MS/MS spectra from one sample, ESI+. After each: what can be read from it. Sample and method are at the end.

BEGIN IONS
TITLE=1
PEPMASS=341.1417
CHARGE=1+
243.1377 100 C16H19O2+ (CH6O3S lost)
261.1480 100 C16H21O3+ (CH4O2S lost)
227.0736 29 C11H15O3S+
244.1410 19
262.1514 19
341.1412 13 precursor
99.0440 12 C5H7O2+
199.1115 11 C14H15O+
215.1431 11 C15H19O+
148.0882 6
133.1010 4 C10H13+
147.0803 4 C10H11O+
201.1271 4
228.0768 3
225.1272 3
101.0597 3
187.1116 3
163.0753 3
323.1302 2
161.0958 2
END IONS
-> Composition C17H25O5S+; not identified further. Another ion of the same compound would help confirm this. Confidence 0.94. RT = 228 s

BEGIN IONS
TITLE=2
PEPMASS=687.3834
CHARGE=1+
355.1878 100 C20H28NaO4+
337.1768 39 C20H26NaO3+
356.1913 24
355.2443 16
338.1800 9
356.2473 3
END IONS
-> Composition C40H56NaO8+; not identified further. Confidence 0.96. RT = 240 s

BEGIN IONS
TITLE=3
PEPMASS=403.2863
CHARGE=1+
385.2747 100 C25H37O3+ (H2O lost)
367.2636 78 C25H35O2+ (2 H2O lost)
345.2424 68 C22H33O3+ (C3H6O lost)
403.2864 65 precursor
159.1168 36 C12H15+
327.2314 33 C22H31O2+ (C3H8O2 lost)
386.2785 33
349.2526 27 C25H33O+ (3 H2O lost)
180.1018 26
107.0855 25 C8H11+
81.0700 25 C6H9+
95.0855 22 C7H11+
368.2679 21
121.1011 20 C9H13+
109.1011 20 C8H13+
253.1946 19 C19H25+
363.2533 18 C22H35O4+ (C3H4 lost)
119.0854 18 C9H11+
177.1273 18 C12H17O+
147.1168 17 C11H15+
173.1325 17 C13H17+
133.1010 16 C10H13+
END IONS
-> Composition C25H39O4+; not identified further. Class: Steroids and steroid derivatives. Confidence 1.00. RT = 237 s

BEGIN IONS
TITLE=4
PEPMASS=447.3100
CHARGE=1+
429.2992 100 C27H41O4+ (H2O lost)
147.1167 99 C11H15+
411.2889 71 C27H39O3+ (2 H2O lost)
165.1273 53 C11H17O+
81.0700 47 C6H9+
123.1167 42 C9H15+
95.0855 42 C7H11+
430.3030 35
107.0854 33 C8H11+
105.0698 31 C8H9+
109.1011 30 C8H13+
263.1632 27 C16H23O3+
121.1011 25 C9H13+
412.2919 24
265.1790 24 C16H25O3+
93.0698 19 C7H9+
447.3102 18 precursor
119.0855 18 C9H11+
109.0647 16 C7H9O+
69.0702 15 C5H9+
149.1324 14 C11H17+
145.1009 13 C11H13+
END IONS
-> Composition C27H43O5+; not identified further. Confidence 0.93. RT = 240 s

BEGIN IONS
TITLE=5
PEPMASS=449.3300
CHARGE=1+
413.3067 100 C27H41O3+ (2 H2O lost)
431.3172 97 C27H43O4+ (H2O lost)
95.0855 96 C7H11+
109.1012 96 C8H13+
81.0700 88 C6H9+
395.2956 81 C27H39O2+ (3 H2O lost)
107.0854 73 C8H11+
121.1011 61 C9H13+
159.1168 58 C12H15+
133.1012 49 C10H13+
119.0856 49 C9H11+
93.0699 48 C7H9+
145.1011 48 C11H13+
147.1168 48 C11H15+
403.2474 48
175.1119 44 C12H15O+
105.0698 43 C8H9+
173.0961 43 C12H13O+
191.1065 40 C12H15O2+
157.1012 39 C12H13+
135.1167 38 C10H15+
69.0703 37 C5H9+
END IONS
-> Composition C27H45O5+; not identified further. Class: Steroids and steroid derivatives. Confidence 0.99. RT = 224 s

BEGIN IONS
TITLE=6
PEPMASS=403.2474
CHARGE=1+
403.2476 100 precursor
367.2260 42 C24H31O3+ (2 H2O lost)
385.2358 40 C24H33O4+ (H2O lost)
349.2160 20 C24H29O2+ (3 H2O lost)
368.2296 13
386.2386 11
339.2316 11 C23H31O2+ (CH2O2 + H2O lost)
361.2375 10 C22H33O4+ (C2H2O lost)
95.0855 10 C7H11+
145.1011 9 C11H13+
121.1011 8 C9H13+
107.0855 8 C8H11+
81.0700 8 C6H9+
93.0699 8 C7H9+
109.1012 8 C8H13+
119.0854 7 C9H11+
159.1169 7 C12H15+
147.1168 7 C11H15+
133.1011 7 C10H13+
325.2162 7 C22H29O2+ (C2H6O3 lost)
273.1475 6 C17H21O3+
227.1434 6 C16H19O+
END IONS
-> Composition C24H35O5+; not identified further. Confidence 0.99. RT = 223 s

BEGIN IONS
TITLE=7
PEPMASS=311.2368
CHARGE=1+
311.2361 100 precursor
253.1949 39 C19H25+ (C3H6O lost)
293.2271 34 C22H29+ (H2O lost)
81.0700 25 C6H9+
255.2107 19 C19H27+ (C3H4O lost)
283.2414 18 C21H31+ (CO lost)
95.0854 16 C7H11+
159.1165 13 C12H15+
109.1011 11 C8H13+
145.1010 11 C11H13+
133.1010 11 C10H13+
105.0699 11 C8H9+
107.0855 11 C8H11+
93.0699 11 C7H9+
254.1978 10
121.1009 10 C9H13+
157.1011 8 C12H13+
147.1167 8 C11H15+
119.0856 8 C9H11+
275.2003 7
294.2312 7
173.1324 7 C13H17+
END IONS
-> Best ion formula, uncertain: C22H31O+. Confidence 0.50. RT = 239 s.
Chance of each structure: CC(C=O)C1CCC2C3=CC=C4CC(O)CCC4(C)C3CCC21C as [M+H-H2O]+ (0.29); CC(C=O)C1CCC2C3C(O)C=C4CC(O)CCC4(C)C3CCC12C as [M+H-2H2O]+ (0.06); CC(C(=O)O)C1CCC2C3CCC4=CCC=CC4(C)C3CCC12C as [M+H-H2O]+ (0.06); other (0.59)

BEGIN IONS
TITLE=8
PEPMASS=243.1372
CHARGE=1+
199.1116 100 C14H15O+ (C2H4O lost)
243.1378 80 precursor
95.0854 22 C7H11+
200.1147 17
56.9652 17
223.1170 16
225.1277 14 C16H17O+ (H2O lost)
186.1035 13 C13H14O+•
215.1436 13 C15H19O+ (CO lost)
81.0700 13 C6H9+
197.1328 13 C15H17+ (CH2O2 lost)
214.1113 13
69.0703 11 C5H9+
109.1013 11 C8H13+
226.1797 11
203.1034 10
222.1093 10
105.0697 10 C8H9+
91.0544 10 C7H7+
119.0858 10 C9H11+
231.1145 9
107.0855 9 C8H11+
END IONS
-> Composition C16H19O2+; not identified further. Confidence 1.00. RT = 230 s

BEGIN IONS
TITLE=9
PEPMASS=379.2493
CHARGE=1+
361.2358 100 C22H33O4+ (H2O lost)
379.2462 43 precursor
297.2205 42 C21H29O+ (CH6O4 lost)
325.2159 41 C22H29O2+ (3 H2O lost)
343.2265 26 C22H31O3+ (2 H2O lost)
362.2387 24
315.2310 19 C21H31O2+ (CH2O2 + H2O lost)
95.0855 18 C7H11+
251.1795 18 C19H23+
269.1896 18 C19H25O+
81.0700 17 C6H9+
147.1167 15 C11H15+
107.0856 15 C8H11+
121.1012 15 C9H13+
109.1011 15 C8H13+
157.1013 14 C12H13+
133.1011 13 C10H13+
135.1168 13 C10H15+
159.1169 13 C12H15+
298.2239 13
326.2192 12
279.2104 12 C21H27+
END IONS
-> C22H35O5+; most likely C22H34O5 as [M+H]+. No structure assigned. Class: Steroids and steroid derivatives. Confidence 0.97. RT = 224 s

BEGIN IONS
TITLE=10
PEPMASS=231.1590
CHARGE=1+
149.1324 100 C11H17+ (CH6O4 lost)
231.1588 81 precursor
167.1430 51 C11H19O+ (CH2O2 + H2O lost)
83.0856 31 C6H11+
69.0702 25 C5H9+
93.0699 24 C7H9+
81.0700 22 C6H9+
97.0648 17 C6H9O+
107.0854 16 C8H11+
159.1167 15 C12H15+ (H8O4 lost)
111.0804 15 C7H11O+
150.1358 15
95.0855 14 C7H11+
121.1011 13 C9H13+
67.0545 12 C5H7+
109.1011 10 C8H13+
135.1166 10 C10H15+ (C2H8O4 lost)
177.1272 10 C12H17O+ (3 H2O lost)
213.1476 10 C12H21O3+ (H2O lost)
195.1380 9 C12H19O2+ (2 H2O lost)
57.0704 7 C4H9+
97.1012 7 C7H13+
END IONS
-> C12H23O4+; most likely C12H22O4 as [M+H]+. No structure assigned. Class: Fatty Acyls. Confidence 0.98. RT = 236 s.
Chance of each structure for C12H22O4 [M+H]+: Dodecanedioic acid, O=C(O)CCCCCCCCCCC(=O)O (0.40); other (0.60)

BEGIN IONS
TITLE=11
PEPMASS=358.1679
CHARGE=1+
261.1480 100 C16H21O3+ (CH7NO2S lost)
243.1377 70 C16H19O2+
341.1416 32 C17H25O5S+ (NH3 lost)
227.0736 20 C11H15O3S+
262.1514 18
244.1410 13
99.0440 7 C5H7O2+
323.1303 7 C17H23O4S+ (H2O + NH3 lost)
342.1447 7
215.1431 5 C15H19O+
199.1115 4 C14H15O+
228.0768 3
148.0881 2
133.1012 2
END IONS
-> C17H28NO5S+; most likely C17H24O5S as [M+NH4]+. No structure assigned. Confidence 0.97. RT = 228 s

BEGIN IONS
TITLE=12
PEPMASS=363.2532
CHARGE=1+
345.2423 100 C22H33O3+ (H2O lost)
327.2313 56 C22H31O2+ (2 H2O lost)
253.1947 44 C19H25+
159.1168 43 C12H15+
346.2456 27
271.2051 21 C19H27O+ (C3H8O3 lost)
133.1010 16 C10H13+
121.1011 15 C9H13+
328.2348 15
161.1324 14 C12H17+
105.0698 14 C8H9+
147.1167 13 C11H15+
145.1010 13 C11H13+
281.2258 12 C21H29+ (CH6O4 lost)
107.0854 12 C8H11+
173.1324 12 C13H17+
254.1985 12
309.2202 10
95.0854 10
81.0700 9 C6H9+
299.2358 9
185.1323 9 C14H17+
END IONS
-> Level 3: related to the [M+H-2H2O]+ ion of Varanic acid, CC(CCC(O)C(C)C(=O)O)C1CCC2C3C(O)CC4CC(O)CCC4(C)C3CC(O)C12C, with -C5H8 (-68.0626 Da). That gives C22H35O4+. Treat the relationship as a lead only. RT = 236 s

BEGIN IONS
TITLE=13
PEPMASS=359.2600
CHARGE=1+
341.2476 100 C23H33O2+ (H2O lost)
342.2513 27
323.2369 18 C23H31O+ (2 H2O lost)
171.1167 17 C13H15+
81.0701 16 C6H9+
159.1168 15 C12H15+
213.1274 15 C15H17O+
269.1893 15 C19H25O+ (C4H10O2 lost)
359.2582 15 precursor
213.1635 15 C16H21+
161.1324 14 C12H17+
107.0855 14 C8H11+
95.0855 13 C7H11+
133.1011 12 C10H13+
199.1481 12 C15H19+
109.1013 11 C8H13+
281.2259 11 C21H29+ (C2H6O3 lost)
147.1167 11 C11H15+
231.1376 10 C15H19O2+
121.1013 10 C9H13+
135.1167 10 C10H15+
145.1014 9 C11H13+
END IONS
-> Composition C23H35O3+; not identified further. Class: Steroids and steroid derivatives. Confidence 1.00. RT = 238 s

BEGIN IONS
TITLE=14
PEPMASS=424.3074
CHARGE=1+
371.2580 100 C24H35O3+ (2 H2O + NH3 lost)
353.2474 92 C24H33O2+ (H9NO3 lost)
389.2688 33
372.2615 29
335.2365 27 C24H31O+ (H11NO4 lost)
354.2509 23
159.1169 21 C12H15+
95.0855 20 C7H11+
299.1385 18
157.1011 15 C12H13+
107.0854 14 C8H11+
81.0699 13 C6H9+
109.1012 13
145.1011 12 C11H13+
147.1168 11 C11H15+
133.1010 11 C10H13+
369.2414 11
135.1167 10
173.1323 10 C13H17+
171.1166 10 C13H15+
119.0854 9 C9H11+
121.1012 9 C9H13+
END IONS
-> Tentative: 3-Dehydrocholic acid (C24H38O5, [M+NH4]+), CC(CCC(=O)O)C1CCC2C3C(O)CC4CC(=O)CCC4(C)C3CC(O)C12C, or a close isomer. Class: Steroids and steroid derivatives. RT = 235 s

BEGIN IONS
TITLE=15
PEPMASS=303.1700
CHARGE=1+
303.1691 100 precursor
243.1489 87 C15H19N2O+ (C2H4O2 lost)
244.1523 16
166.0862 15 C9H12NO2+
148.0755 6 C9H10NO+
180.1016 5 C10H14NO2+
230.1411 5
285.1581 5 C17H21N2O2+ (H2O lost)
124.0756 4 C7H10NO+
228.1252 3
287.1389 3
226.1219 2
284.1467 2
95.0854 2
267.1494 2
202.1223 2
231.1476 2
215.1182 2
END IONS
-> Composition C17H23N2O3+; not identified further. Class: Tetrapyrroles and derivatives. Confidence 0.99. RT = 235 s

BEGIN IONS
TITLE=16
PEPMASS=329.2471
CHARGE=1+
255.2104 100 C19H27+ (C3H6O2 lost)
329.2469 85 precursor
311.2361 56 C22H31O+ (H2O lost)
253.1948 49 C19H25+ (C3H8O2 lost)
161.1325 46 C12H17+
81.0700 43 C6H9+
147.1167 39 C11H15+
175.1481 34 C13H19+
121.1011 31 C9H13+
107.0855 26 C8H11+
271.2051 25 C19H27O+ (C3H6O lost)
256.2139 23
159.1169 22 C12H15+
135.1167 22 C10H15+
145.1011 22 C11H13+
133.1010 21 C10H13+
293.2267 21 C22H29+ (2 H2O lost)
173.1324 20 C13H17+
109.1011 20 C8H13+
149.1324 20 C11H17+
95.0855 20 C7H11+
217.1587 17 C15H21O+
END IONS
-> Composition C22H33O2+; not identified further. Class: Steroids and steroid derivatives. May be an in-source fragment. Confidence 1.00. RT = 233 s

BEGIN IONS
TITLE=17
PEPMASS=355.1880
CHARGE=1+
337.1770 100 C20H26NaO3+ (H2O lost)
355.1880 95 precursor
338.1802 24
269.1895 12 C19H25O+ (CH3NaO3 lost)
159.1168 8 C12H15+
81.0700 7 C6H9+
315.1951 6
251.1794 6 C19H23+
121.1010 5 C9H13+
161.1325 5 C12H17+
147.1167 5 C11H15+
107.0855 5 C8H11+
95.0855 4 C7H11+
133.1011 4 C10H13+
145.1012 4 C11H13+
213.1636 4 C16H21+
93.0699 4
105.0699 4
135.1168 3
109.1011 3
173.1325 3
337.2490 3
END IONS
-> C20H28NaO4+; most likely C20H28O4 as [M+Na]+. No structure assigned. Class: Prenol lipids. Confidence 0.98. RT = 239 s

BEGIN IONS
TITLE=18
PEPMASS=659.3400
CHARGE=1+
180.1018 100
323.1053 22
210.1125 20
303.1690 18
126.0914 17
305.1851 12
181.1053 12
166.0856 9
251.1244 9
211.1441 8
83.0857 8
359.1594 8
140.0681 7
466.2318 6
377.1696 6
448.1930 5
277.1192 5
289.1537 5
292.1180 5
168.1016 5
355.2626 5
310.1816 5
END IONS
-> Not annotated. RT = 225 s

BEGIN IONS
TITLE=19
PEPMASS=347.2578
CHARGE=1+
255.2104 100 C19H27+ (C3H8O3 lost)
329.2469 90 C22H33O2+ (H2O lost)
311.2360 79 C22H31O+ (2 H2O lost)
161.1324 46 C12H17+
253.1946 46 C19H25+ (C3H10O3 lost)
147.1167 36 C11H15+
121.1011 33 C9H13+
175.1480 31 C13H19+
149.1324 31 C11H17+
273.2206 29 C19H29O+ (C3H6O2 lost)
271.2051 28 C19H27O+ (C3H8O2 lost)
217.1587 26 C15H21O+
330.2504 26
81.0700 25 C6H9+
135.1167 23 C10H15+
107.0854 23 C8H11+
256.2137 21
312.2391 20
283.2411 18 C21H31+ (CH2O2 + H2O lost)
159.1168 18 C12H15+
133.1010 18 C10H13+
145.1011 18 C11H13+
END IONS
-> Composition C22H35O3+; not identified further. Class: Steroids and steroid derivatives. Confidence 1.00. RT = 233 s

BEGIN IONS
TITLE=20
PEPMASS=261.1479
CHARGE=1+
147.0803 100 C10H11O+
261.1482 42 precursor
243.1377 19 C16H19O2+ (H2O lost)
148.0837 11
215.1431 9 C15H19O+ (CH2O2 lost)
135.0803 9 C9H11O+
119.0854 8 C9H11+
225.1274 6 C16H17O+ (2 H2O lost)
123.0804 5 C8H11O+
121.0647 5 C8H9O+
244.1412 4
187.1478 3
165.0908 3
91.0543 2
END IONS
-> Composition C16H21O3+; not identified further. Confidence 1.00. RT = 237 s

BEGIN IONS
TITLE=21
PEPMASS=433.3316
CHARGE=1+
109.1012 100 C8H13+
397.3114 85 C27H41O2+ (2 H2O lost)
95.0855 72 C7H11+
159.1168 69 C12H15+
81.0700 60 C6H9+
379.3000 55 C27H39O+ (3 H2O lost)
145.1012 53 C11H13+
355.2634 53
121.1011 51 C9H13+
415.3246 48
107.0855 47 C8H11+
433.3368 46
147.1167 43 C11H15+
161.1325 39 C12H17+
133.1011 38 C10H13+
93.0699 38 C7H9+
173.1322 37 C13H17+
127.1117 35
119.0855 34 C9H11+
105.0698 32 C8H9+
135.1166 31 C10H15+
199.1479 31 C15H19+
END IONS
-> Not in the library, but it fragments like cholestan-6-oxo-3,5-diol (LMST01010126) (CC(C)CCCC(C)C1CCC2C3CC(=O)C4(O)CC(O)CCC4(C)C3CCC12C) offset by +13.9793 = +O -H2. That gives C27H44O4 ([M+H]+). Probably CH2 oxidized to a carbonyl; the site is not known. The link is tentative. RT = 230 s

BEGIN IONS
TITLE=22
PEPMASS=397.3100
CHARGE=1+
397.3103 100 precursor
379.2995 70 C27H39O+ (H2O lost)
109.1011 37 C8H13+
272.1276 33
327.2313 30 C22H31O2+ (C5H10 lost)
253.1947 30 C19H25+
81.0699 24 C6H9+
95.0854 22 C7H11+
145.1011 21 C11H13+
380.3031 21
159.1166 21 C12H15+
107.0855 19 C8H11+
121.1011 16 C9H13+
280.2266 16
83.0857 15 C6H11+
69.0701 14 C5H9+
135.1167 13 C10H15+
185.1326 13 C14H17+
197.1326 13 C15H17+
157.1013 12 C12H13+
171.1167 12 C13H15+
133.1009 12 C10H13+
END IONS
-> Composition C27H41O2+; not identified further. Confidence 1.00. RT = 234 s

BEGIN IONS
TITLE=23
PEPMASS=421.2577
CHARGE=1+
367.2257 100 C24H31O3+ (3 H2O lost)
385.2346 70 C24H33O4+ (2 H2O lost)
403.2441 68
369.2425 65
357.2424 59 C23H33O3+ (CH2O2 + H2O lost)
95.0854 54 C7H11+
339.2318 48 C23H31O2+ (CH6O4 lost)
133.1010 45 C10H13+
159.1169 44 C12H15+
81.0700 44 C6H9+
109.1011 43 C8H13+
349.2160 42 C24H29O2+ (H8O4 lost)
351.2316 42
157.1011 41 C12H13+
93.0699 41 C7H9+
405.2633 39
107.0855 38 C8H11+
145.1011 38 C11H13+
387.2526 36
119.0855 36 C9H11+
171.1168 35 C13H15+
213.1638 34 C16H21+
END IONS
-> Composition C24H37O6+; not identified further. Confidence 0.99. RT = 234 s

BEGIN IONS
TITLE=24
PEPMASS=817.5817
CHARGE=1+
355.2631 100 C24H35O2+
373.2736 59 C24H37O3+
356.2665 23
159.1168 18 C12H15+
337.2520 13 C24H33O+
374.2769 13
161.1324 13 C12H17+
147.1167 8 C11H15+
81.0700 7 C6H9+
173.1324 6 C13H17+
145.1011 6 C11H13+
213.1636 6 C16H21+
319.2415 5 C24H31+
133.1010 5 C10H13+
199.1478 5 C15H19+
135.1167 5 C10H15+
193.1219 4 C12H17O2+
121.1011 4 C9H13+
95.0854 4 C7H11+
207.1377 4 C13H19O2+
105.0697 4 C8H9+
175.1480 4
END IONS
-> Composition C48H81O10+; not identified further. Class: Steroids and steroid derivatives. Confidence 1.00. RT = 233 s.
Chance of each structure for C24H40O5 [2M+H]+: Muricholic acid, CC(CCC(=O)O)C1CCC2C3C(O)C(O)C4CC(O)CCC4(C)C3CCC12C (0.30); other (0.70)

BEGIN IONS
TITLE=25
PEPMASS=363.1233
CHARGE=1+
363.1236 100 precursor
283.1299 19 C16H20NaO3+ (CH4O2S lost)
261.1480 9 C16H21O3+
243.1377 5
283.1681 5 C17H24NaO2+ (SO3 lost)
284.1333 4
99.0440 2 C5H7O2+
329.1740 2
237.1636 1
215.1431 1 C15H19O+
262.1511 1
102.9823 1 CH4NaO2S+
57.0703 1 C4H9+
244.1411 1
149.0234 1 C8H5O3+
133.1010 1 C10H13+
165.0911 1 C10H13O2+
201.1273 1
167.0704 1
101.0597 1
END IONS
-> C17H24NaO5S+; most likely C17H24O5S as [M+Na]+. No structure assigned. Another ion of the same compound would help confirm this. Confidence 0.90. RT = 228 s

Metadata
Sample origin: Rattus norvegicus
MS platform: Q Exactive
Study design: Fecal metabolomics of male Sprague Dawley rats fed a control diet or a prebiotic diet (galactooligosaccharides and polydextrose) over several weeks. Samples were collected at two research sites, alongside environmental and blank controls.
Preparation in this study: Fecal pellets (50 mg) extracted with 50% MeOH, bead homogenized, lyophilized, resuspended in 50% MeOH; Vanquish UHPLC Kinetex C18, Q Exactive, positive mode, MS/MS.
Sample: material: feces
Data set: ONR RatStudy
Tags: Sleep Deprivation
Accession: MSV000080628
